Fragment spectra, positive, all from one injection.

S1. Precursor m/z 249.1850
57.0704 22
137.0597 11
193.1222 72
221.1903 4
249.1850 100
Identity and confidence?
The ion is C16H25O2+. Observed at 380 s.
Assigned peaks: 57.0704 C4H9+; 137.0597 C8H9O2+; 193.1222 C12H17O2+; 221.1903 C15H25O+; 249.1850 C16H25O2+ precursor

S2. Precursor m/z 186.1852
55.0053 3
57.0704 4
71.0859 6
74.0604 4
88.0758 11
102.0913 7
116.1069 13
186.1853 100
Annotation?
Likely formula C11H23NO ([M+H]+, ion C11H24NO+). Observed at 337 s.
Assigned peaks: 57.0704 C4H9+; 71.0859 C5H11+; 74.0604 C3H8NO+; 88.0758 C4H10NO+; 102.0913 C5H12NO+; 116.1069 C6H14NO+; 186.1853 C11H24NO+ precursor
Structure candidates for C11H23NO [M+H]+, most likely first: N-pentylhexanamide, CCCCCNC(=O)CCCCC, p=0.04; N,N-dimethylnonanamide, CCCCCCCCC(=O)N(C)C, p=0.03; undecanamide, CCCCCCCCCCC(N)=O, p=0.03; other, p=0.90

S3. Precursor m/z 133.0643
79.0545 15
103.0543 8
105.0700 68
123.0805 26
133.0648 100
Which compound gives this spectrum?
The ion is C9H9O+. Class: Benzene and substituted derivatives. Observed at 334 s.
Assigned peaks: 79.0545 C6H7+; 103.0543 C8H7+; 105.0700 C8H9+; 133.0648 C9H9O+ precursor

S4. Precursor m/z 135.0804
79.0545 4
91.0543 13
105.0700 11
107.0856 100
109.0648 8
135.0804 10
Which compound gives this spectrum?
The ion is C9H11O+. Class: Benzene and substituted derivatives. Observed at 333 s.
Assigned peaks: 79.0545 C6H7+; 91.0543 C7H7+; 105.0700 C8H9+; 107.0856 C8H11+; 109.0648 C7H9O+; 135.0804 C9H11O+ precursor

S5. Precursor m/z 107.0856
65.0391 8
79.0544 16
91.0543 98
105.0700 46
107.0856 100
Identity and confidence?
The ion is C8H11+. Observed at 335 s.
Assigned peaks: 65.0391 C5H5+; 79.0544 C6H7+; 91.0543 C7H7+; 107.0856 C8H11+ precursor

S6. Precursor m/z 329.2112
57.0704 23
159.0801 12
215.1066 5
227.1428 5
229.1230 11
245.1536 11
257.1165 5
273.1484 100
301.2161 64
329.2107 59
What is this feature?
The ion is C21H29O3+. Observed at 412 s.
Assigned peaks: 57.0704 C4H9+; 159.0801 C11H11O+; 215.1066 C14H15O2+; 227.1428 C16H19O+; 229.1230 C15H17O2+; 245.1536 C16H21O2+; 257.1165 C16H17O3+; 273.1484 C17H21O3+; 301.2161 C20H29O2+; 329.2107 C21H29O3+ precursor

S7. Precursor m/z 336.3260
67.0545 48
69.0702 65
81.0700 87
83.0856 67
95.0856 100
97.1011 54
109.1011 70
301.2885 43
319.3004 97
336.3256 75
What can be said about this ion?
Likely formula C22H41NO ([M+H]+, ion C22H42NO+). Observed at 390 s.
Assigned peaks: 67.0545 C5H7+; 69.0702 C5H9+; 81.0700 C6H9+; 83.0856 C6H11+; 95.0856 C7H11+; 97.1011 C7H13+; 109.1011 C8H13+; 301.2885 C22H37+; 319.3004 C22H39O+; 336.3256 C22H42NO+ precursor

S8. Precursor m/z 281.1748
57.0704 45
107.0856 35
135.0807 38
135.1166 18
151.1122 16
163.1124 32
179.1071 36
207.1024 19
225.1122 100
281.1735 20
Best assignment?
Likely formula C16H24O4 ([M+H]+, ion C16H25O4+). Observed at 338 s.
Assigned peaks: 57.0704 C4H9+; 107.0856 C8H11+; 135.0807 C9H11O+; 135.1166 C10H15+; 151.1122 C10H15O+; 163.1124 C11H15O+; 179.1071 C11H15O2+; 207.1024 C12H15O3+; 225.1122 C12H17O4+; 281.1735 C16H25O4+ precursor

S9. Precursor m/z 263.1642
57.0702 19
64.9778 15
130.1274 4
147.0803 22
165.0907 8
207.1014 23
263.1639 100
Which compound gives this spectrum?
Likely formula C16H22O3 ([M+H]+, ion C16H23O3+). Observed at 322 s.
Assigned peaks: 57.0702 C4H9+; 147.0803 C10H11O+; 165.0907 C10H13O2+; 207.1014 C12H15O3+; 263.1639 C16H23O3+ precursor

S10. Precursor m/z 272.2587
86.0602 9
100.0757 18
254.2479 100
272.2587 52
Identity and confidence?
Likely formula C16H33NO2 ([M+H]+, ion C16H34NO2+). Observed at 312 s.
Assigned peaks: 86.0602 C4H8NO+; 100.0757 C5H10NO+; 254.2479 C16H32NO+; 272.2587 C16H34NO2+ precursor
Structure candidates for C16H33NO2 [M+H]+, most likely first: CCCCCCCCCCCCN1CCOC(O)C1 (in silico), p=0.11; other, p=0.89

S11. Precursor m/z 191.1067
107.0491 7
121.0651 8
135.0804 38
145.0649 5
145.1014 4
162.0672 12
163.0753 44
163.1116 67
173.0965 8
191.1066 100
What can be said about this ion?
The ion is C12H15O2+. Observed at 318 s.
Assigned peaks: 107.0491 C7H7O+; 121.0651 C8H9O+; 135.0804 C9H11O+; 145.0649 C10H9O+; 145.1014 C11H13+; 162.0672 C10H10O2+•; 163.0753 C10H11O2+; 163.1116 C11H15O+; 173.0965 C12H13O+; 191.1066 C12H15O2+ precursor

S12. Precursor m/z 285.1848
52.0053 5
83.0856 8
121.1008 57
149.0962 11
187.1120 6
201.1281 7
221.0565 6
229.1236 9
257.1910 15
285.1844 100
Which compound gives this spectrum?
The ion is C19H25O2+. Observed at 375 s.
Assigned peaks: 83.0856 C6H11+; 121.1008 C9H13+; 149.0962 C10H13O+; 187.1120 C13H15O+; 201.1281 C14H17O+; 285.1844 C19H25O2+ precursor

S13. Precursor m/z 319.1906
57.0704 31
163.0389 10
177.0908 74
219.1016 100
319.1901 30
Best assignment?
Ion C19H27O4+; neutral C19H26O4, RDBE 7; structure open. Observed at 404 s.
Assigned peaks: 57.0704 C4H9+; 163.0389 C9H7O3+; 177.0908 C11H13O2+; 219.1016 C13H15O3+; 319.1901 C19H27O4+ precursor

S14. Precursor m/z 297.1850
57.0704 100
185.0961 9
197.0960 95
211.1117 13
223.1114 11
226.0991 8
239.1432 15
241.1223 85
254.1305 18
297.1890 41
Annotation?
Best ion formula, uncertain: C20H25O2+. Observed at 410 s.
Assigned peaks: 57.0704 C4H9+; 185.0961 C13H13O+; 197.0960 C14H13O+; 211.1117 C15H15O+; 223.1114 C16H15O+; 239.1432 C17H19O+; 241.1223 C16H17O2+; 254.1305 C17H18O2+•

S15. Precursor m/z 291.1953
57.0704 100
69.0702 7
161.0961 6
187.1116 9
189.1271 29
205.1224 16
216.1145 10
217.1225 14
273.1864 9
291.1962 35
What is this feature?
The ion is C18H27O3+. Observed at 408 s.
Assigned peaks: 57.0704 C4H9+; 69.0702 C5H9+; 161.0961 C11H13O+; 187.1116 C13H15O+; 189.1271 C13H17O+; 205.1224 C13H17O2+; 216.1145 C14H16O2+•; 217.1225 C14H17O2+; 291.1962 C18H27O3+ precursor

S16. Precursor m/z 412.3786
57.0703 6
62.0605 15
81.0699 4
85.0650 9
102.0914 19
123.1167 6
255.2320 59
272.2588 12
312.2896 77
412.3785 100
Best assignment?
Likely formula C25H49NO3 ([M+H]+, ion C25H50NO3+). Class: Fatty Acyls. Observed at 393 s.
Assigned peaks: 57.0703 C4H9+; 62.0605 C2H8NO+; 81.0699 C6H9+; 85.0650 C5H9O+; 102.0914 C5H12NO+; 123.1167 C9H15+; 255.2320 C16H31O2+; 272.2588 C16H34NO2+; 312.2896 C19H38NO2+; 412.3785 C25H50NO3+ precursor
Structure candidates for C25H49NO3 [M+H]+, most likely first: CCCCCCCCCCCCCC(=O)OCCN1C(C)(C)CC(O)CC1(C)C (in silico), p=0.18; other, p=0.82

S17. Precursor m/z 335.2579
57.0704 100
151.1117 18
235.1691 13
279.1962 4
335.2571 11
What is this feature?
Likely formula C21H34O3 ([M+H]+, ion C21H35O3+). Observed at 416 s.
Assigned peaks: 57.0704 C4H9+; 151.1117 C10H15O+; 235.1691 C15H23O2+; 279.1962 C17H27O3+; 335.2571 C21H35O3+ precursor

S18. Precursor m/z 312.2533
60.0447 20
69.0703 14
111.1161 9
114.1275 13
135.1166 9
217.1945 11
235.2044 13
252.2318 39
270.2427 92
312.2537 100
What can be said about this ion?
The ion is C18H34NO3+. Observed at 394 s.
Assigned peaks: 60.0447 C2H6NO+; 69.0703 C5H9+; 111.1161 C8H15+; 114.1275 C7H16N+; 135.1166 C10H15+; 217.1945 C16H25+; 252.2318 C16H30NO+; 270.2427 C16H32NO2+; 312.2537 C18H34NO3+ precursor

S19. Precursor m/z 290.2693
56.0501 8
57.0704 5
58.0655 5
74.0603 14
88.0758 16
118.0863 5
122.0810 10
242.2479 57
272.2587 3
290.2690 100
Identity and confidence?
The ion is C16H36NO3+. Class: Organonitrogen compounds. Observed at 306 s.
Assigned peaks: 56.0501 C3H6N+; 57.0704 C4H9+; 58.0655 C3H8N+; 74.0603 C3H8NO+; 88.0758 C4H10NO+; 118.0863 C5H12NO2+; 122.0810 C4H12NO3+; 242.2479 C15H32NO+; 272.2587 C16H34NO2+; 290.2690 C16H36NO3+ precursor

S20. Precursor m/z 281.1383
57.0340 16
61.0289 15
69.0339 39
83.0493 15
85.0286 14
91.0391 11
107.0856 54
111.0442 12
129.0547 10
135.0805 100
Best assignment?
The ion is C15H21O5+. Observed at 334 s.
Assigned peaks: 57.0340 C3H5O+; 61.0289 C2H5O2+; 69.0339 C4H5O+; 83.0493 C5H7O+; 85.0286 C4H5O2+; 91.0391 C3H7O3+; 107.0856 C8H11+; 111.0442 C6H7O2+; 129.0547 C6H9O3+; 135.0805 C9H11O+
Structure candidates for C15H22O6 [M+H-H2O]+, most likely first: Cc1ccc(C2OC(CO)C(O)C(C(O)CO)O2)cc1C, p=0.27; Cc1ccc(C2OCC(O)C(C(O)C(O)CO)O2)cc1C, p=0.09; Cc1ccc(C2OCC(O)C(C(O)C(O)CO)O2)c(C)c1, p=0.07; other, p=0.57

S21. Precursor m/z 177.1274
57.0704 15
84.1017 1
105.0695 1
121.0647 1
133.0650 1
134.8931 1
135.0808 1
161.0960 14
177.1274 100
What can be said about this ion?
The ion is C12H17O+. Observed at 424 s.
Assigned peaks: 57.0704 C4H9+; 105.0695 C8H9+; 121.0647 C8H9O+; 133.0650 C9H9O+; 135.0808 C9H11O+; 161.0960 C11H13O+; 177.1274 C12H17O+ precursor

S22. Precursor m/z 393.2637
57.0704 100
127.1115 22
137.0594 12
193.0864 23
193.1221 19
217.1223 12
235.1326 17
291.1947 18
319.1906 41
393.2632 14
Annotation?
The ion is C23H37O5+. Observed at 395 s.
Assigned peaks: 57.0704 C4H9+; 127.1115 C8H15O+; 137.0594 C8H9O2+; 193.0864 C11H13O3+; 193.1221 C12H17O2+; 217.1223 C14H17O2+; 235.1326 C14H19O3+; 291.1947 C18H27O3+; 319.1906 C19H27O4+; 393.2632 C23H37O5+ precursor

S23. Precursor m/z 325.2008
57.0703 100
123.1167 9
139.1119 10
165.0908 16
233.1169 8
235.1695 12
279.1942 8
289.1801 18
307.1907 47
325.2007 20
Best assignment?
The ion is C18H29O5+. Observed at 407 s.
Assigned peaks: 57.0703 C4H9+; 123.1167 C9H15+; 139.1119 C9H15O+; 165.0908 C10H13O2+; 235.1695 C15H23O2+; 289.1801 C18H25O3+; 307.1907 C18H27O4+; 325.2007 C18H29O5+ precursor

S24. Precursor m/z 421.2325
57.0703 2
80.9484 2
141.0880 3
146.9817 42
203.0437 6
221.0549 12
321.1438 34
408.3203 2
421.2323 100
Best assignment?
Likely formula C18H39O7P ([M+Na]+, ion C18H39NaO7P+). Class: Organic phosphoric acids and derivatives. Observed at 393 s.
Assigned peaks: 57.0703 C4H9+; 141.0880 C6H14NaO2+; 146.9817 C2H5NaO4P+; 203.0437 C6H13NaO4P+; 221.0549 C6H15NaO5P+; 321.1438 C12H27NaO6P+; 421.2323 C18H39NaO7P+ precursor
Structure candidates for C18H39O7P [M+Na]+, most likely first: Tri(butoxyethyl)phosphate, CCCCOCCOP(=O)(OCCOCCCC)OCCOCCCC, p=0.17; other, p=0.83

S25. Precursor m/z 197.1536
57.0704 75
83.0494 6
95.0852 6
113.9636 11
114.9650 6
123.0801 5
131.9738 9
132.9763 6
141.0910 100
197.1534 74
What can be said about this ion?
Likely formula C12H20O2 ([M+H]+, ion C12H21O2+). Observed at 346 s.
Assigned peaks: 57.0704 C4H9+; 83.0494 C5H7O+; 95.0852 C7H11+; 123.0801 C8H11O+; 141.0910 C8H13O2+; 197.1534 C12H21O2+ precursor
Structure candidates for C12H20O2 [M+H]+, most likely first: 2-tert-butyl-5,5-dimethylcyclohexane-1,3-dione, CC1(C)CC(=O)C(C(C)(C)C)C(=O)C1, p=0.44; 5,5-dimethyl-3-(2-methylpropoxy)cyclohex-2-en-1-one, CC(C)COC1=CC(=O)CC(C)(C)C1, p=0.06; other, p=0.50

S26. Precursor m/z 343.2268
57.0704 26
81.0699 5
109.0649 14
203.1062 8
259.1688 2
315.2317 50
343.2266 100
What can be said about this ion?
The ion is C22H31O3+. Observed at 414 s.
Assigned peaks: 57.0704 C4H9+; 81.0699 C6H9+; 109.0649 C7H9O+; 203.1062 C13H15O2+; 259.1688 C17H23O2+; 315.2317 C21H31O2+; 343.2266 C22H31O3+ precursor

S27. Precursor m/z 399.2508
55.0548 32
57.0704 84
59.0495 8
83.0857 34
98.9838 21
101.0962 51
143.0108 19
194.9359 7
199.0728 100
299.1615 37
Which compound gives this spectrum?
C18H39O7P, seen as [M+H]+; assigned to Tri(butoxyethyl)phosphate, CCCCOCCOP(=O)(OCCOCCCC)OCCOCCCC. Class: Organic phosphoric acids and derivatives. Observed at 393 s.
Assigned peaks: 55.0548 C4H7+; 57.0704 C4H9+ (*CCCC); 59.0495 C3H7O+; 83.0857 C6H11+; 98.9838 H4O4P+; 101.0962 C6H13O+ (*CCOCCCC); 143.0108 C2H8O5P+; 199.0728 C6H16O5P+; 299.1615 C12H28O6P+ (*OP(=O)(OCCOCCCC)OCCOCCCC)
Structure candidates for C18H39O7P [M+H]+, most likely first: Tri(butoxyethyl)phosphate, CCCCOCCOP(=O)(OCCOCCCC)OCCOCCCC, p=0.97; other, p=0.03

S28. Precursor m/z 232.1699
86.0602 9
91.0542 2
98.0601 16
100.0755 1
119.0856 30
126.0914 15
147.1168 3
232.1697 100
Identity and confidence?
The ion is C15H22NO+. Class: Benzene and substituted derivatives. Observed at 310 s.
Assigned peaks: 86.0602 C4H8NO+; 91.0542 C7H7+; 98.0601 C5H8NO+; 100.0755 C5H10NO+; 119.0856 C9H11+; 126.0914 C7H12NO+; 147.1168 C11H15+; 232.1697 C15H22NO+ precursor

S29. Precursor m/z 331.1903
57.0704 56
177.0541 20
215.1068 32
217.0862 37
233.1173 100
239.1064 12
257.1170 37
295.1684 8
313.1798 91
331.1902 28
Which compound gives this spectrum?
The ion is C20H27O4+. Observed at 397 s.
Assigned peaks: 57.0704 C4H9+; 177.0541 C10H9O3+; 215.1068 C14H15O2+; 217.0862 C13H13O3+; 233.1173 C14H17O3+; 257.1170 C16H17O3+; 295.1684 C20H23O2+; 313.1798 C20H25O3+; 331.1902 C20H27O4+ precursor

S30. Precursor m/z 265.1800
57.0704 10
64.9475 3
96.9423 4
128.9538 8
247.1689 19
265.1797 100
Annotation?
The ion is C16H25O3+. Observed at 313 s.
Assigned peaks: 57.0704 C4H9+; 247.1689 C16H23O2+; 265.1797 C16H25O3+ precursor

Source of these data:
Source given for the study: environmental samples
Mass spectrometer: Q Exactive
Method: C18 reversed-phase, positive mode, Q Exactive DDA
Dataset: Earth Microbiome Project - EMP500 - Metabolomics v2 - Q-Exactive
